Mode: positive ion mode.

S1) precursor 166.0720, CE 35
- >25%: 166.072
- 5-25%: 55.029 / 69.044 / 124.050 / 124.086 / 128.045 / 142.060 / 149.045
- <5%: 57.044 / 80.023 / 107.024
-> C6H8N5O+; most likely C6H7N5O as [M+H]+. No structure assigned. (p = 0.95). Eluted at 6.0 min.
Peak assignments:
  m/z 166.072 C6H8N5O+ precursor
  m/z 149.045 C6H5N4O+ (NH3 lost)
  m/z 124.050 C5H6N3O+ (CH2N2 lost)
  m/z 107.024 C5H3N2O+ (CH5N3 lost)
  m/z 80.023 C3H2N3+ (C3H6N2O lost)
  m/z 69.044 C3H5N2+ (C3H3N3O lost)
  m/z 57.044 C2H5N2+ (C4H3N3O lost)
  m/z 55.029 C2H3N2+ (C4H5N3O lost)
Candidates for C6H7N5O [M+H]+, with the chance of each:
  0.48 7-MeG, Cn1cnc2nc(N)nc(O)c21
  0.09 9-Methylguanine, Cn1cnc2c(O)nc(N)nc21
  0.43 other

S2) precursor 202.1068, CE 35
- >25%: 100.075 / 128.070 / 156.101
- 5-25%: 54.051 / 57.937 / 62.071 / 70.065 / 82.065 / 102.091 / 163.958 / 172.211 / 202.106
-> Ion formula C9H16NO4+; adduct and structure open. Likely class: Carboxylic acids and derivatives. (p = 1.00). Eluted at 6.0 min.
Peak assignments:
  m/z 202.106 C9H16NO4+ precursor
  m/z 156.101 C8H14NO2+ (CH2O2 lost)
  m/z 128.070 C6H10NO2+ (C3H6O2 lost)
  m/z 102.091 C5H12NO+ (C4H4O3 lost)
  m/z 100.075 C5H10NO+ (C4H6O3 lost)
  m/z 82.065 C5H8N+ (C4H8O4 lost)
  m/z 70.065 C4H8N+ (C5H8O4 lost)

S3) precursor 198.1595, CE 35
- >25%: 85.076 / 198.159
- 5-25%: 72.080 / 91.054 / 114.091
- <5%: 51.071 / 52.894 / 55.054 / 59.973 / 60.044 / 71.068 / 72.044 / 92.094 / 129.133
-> C10H20N3O+; most likely C10H19N3O as [M+H]+. No structure assigned. (p = 0.73). Eluted at 6.2 min.
Peak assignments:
  m/z 198.159 C10H20N3O+ precursor
  m/z 114.091 C6H12NO+ (C4H8N2 lost)
  m/z 91.054 C7H7+ (C3H13N3O lost)
  m/z 85.076 C4H9N2+ (C6H11NO lost)
  m/z 72.080 C4H10N+ (C6H10N2O lost)
  m/z 72.044 C3H6NO+ (C7H14N2 lost)
  m/z 60.044 C2H6NO+ (C8H14N2 lost)
  m/z 55.054 C4H7+ (C6H13N3O lost)

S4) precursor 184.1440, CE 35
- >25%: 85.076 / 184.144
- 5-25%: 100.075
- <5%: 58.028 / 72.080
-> Ion formula C9H18N3O+; adduct and structure open. (p = 0.99). Eluted at 6.3 min.
Peak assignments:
  m/z 184.144 C9H18N3O+ precursor
  m/z 100.075 C5H10NO+ (C4H8N2 lost)
  m/z 85.076 C4H9N2+ (C5H9NO lost)
  m/z 72.080 C4H10N+ (C5H8N2O lost)
  m/z 58.028 C2H4NO+ (C7H14N2 lost)

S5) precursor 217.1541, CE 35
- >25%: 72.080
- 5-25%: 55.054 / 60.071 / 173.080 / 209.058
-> C10H21N2O3+; most likely C10H20N2O3 as [M+H]+. No structure assigned. Likely class: Carboxylic acids and derivatives. (p = 0.98). Eluted at 7.2 min.
Peak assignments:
  m/z 72.080 C4H10N+ (C6H11NO3 lost)
  m/z 55.054 C4H7+ (C6H14N2O3 lost)
Candidates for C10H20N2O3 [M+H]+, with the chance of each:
  0.22 Valylvaline, CC(C)C(N)C(=O)NC(C(=O)O)C(C)C
  0.78 other

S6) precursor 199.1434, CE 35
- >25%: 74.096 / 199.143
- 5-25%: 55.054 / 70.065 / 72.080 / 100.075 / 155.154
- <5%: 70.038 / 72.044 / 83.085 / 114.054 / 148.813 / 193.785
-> Ion formula C10H19N2O2+; adduct and structure open. (p = 0.98). Eluted at 7.4 min.
Peak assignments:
  m/z 199.143 C10H19N2O2+ precursor
  m/z 155.154 C9H19N2+ (CO2 lost)
  m/z 114.054 C5H8NO2+ (C5H11N lost)
  m/z 100.075 C5H10NO+ (C5H9NO lost)
  m/z 83.085 C6H11+ (C4H8N2O2 lost)
  m/z 74.096 C4H12N+ (C6H7NO2 lost)
  m/z 72.080 C4H10N+ (C6H9NO2 lost)
  m/z 72.044 C3H6NO+ (C7H13NO lost)
  m/z 70.065 C4H8N+ (C6H11NO2 lost)
  m/z 55.054 C4H7+ (C6H12N2O2 lost)

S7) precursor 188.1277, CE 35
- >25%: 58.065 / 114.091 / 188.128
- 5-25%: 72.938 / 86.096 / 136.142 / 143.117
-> Ion formula C9H18NO3+; adduct and structure open. (p = 0.99). Eluted at 7.9 min.
Peak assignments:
  m/z 188.128 C9H18NO3+ precursor
  m/z 114.091 C6H12NO+ (C3H6O2 lost)
  m/z 86.096 C5H12N+ (C4H6O3 lost)
  m/z 58.065 C3H8N+ (C6H10O3 lost)
Candidates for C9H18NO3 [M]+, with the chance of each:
  0.22 (4,4-dimethylmorpholin-4-ium-2-yl) propanoate, CCC(=O)OC1C[N+](C)(C)CCO1
  0.78 other

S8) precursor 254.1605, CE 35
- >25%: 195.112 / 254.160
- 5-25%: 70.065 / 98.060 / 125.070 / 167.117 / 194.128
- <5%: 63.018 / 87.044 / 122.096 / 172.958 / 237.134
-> Ion formula C11H20N5O2+; adduct and structure open. Likely class: Carboxylic acids and derivatives. (p = 1.00). Eluted at 8.1 min.
Peak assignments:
  m/z 254.160 C11H20N5O2+ precursor
  m/z 195.112 C10H15N2O2+ (CH5N3 lost)
  m/z 194.128 C10H16N3O+ (CH4N2O lost)
  m/z 167.117 C9H15N2O+ (C2H5N3O lost)
  m/z 125.070 C6H9N2O+ (C5H11N3O lost)
  m/z 98.060 C5H8NO+ (C6H12N4O lost)
  m/z 70.065 C4H8N+ (C7H12N4O2 lost)

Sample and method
Organism or sample type: Homo sapiens
MS platform: Obitrap ID-X Tribrid
Material: tibial bone
Method: HILIC, positive ESI, metabolomics
Decomposition stage: Fresh
Time: 2-10 days (fresh, pre-placement)
Clinical group: deceased body donor
Project: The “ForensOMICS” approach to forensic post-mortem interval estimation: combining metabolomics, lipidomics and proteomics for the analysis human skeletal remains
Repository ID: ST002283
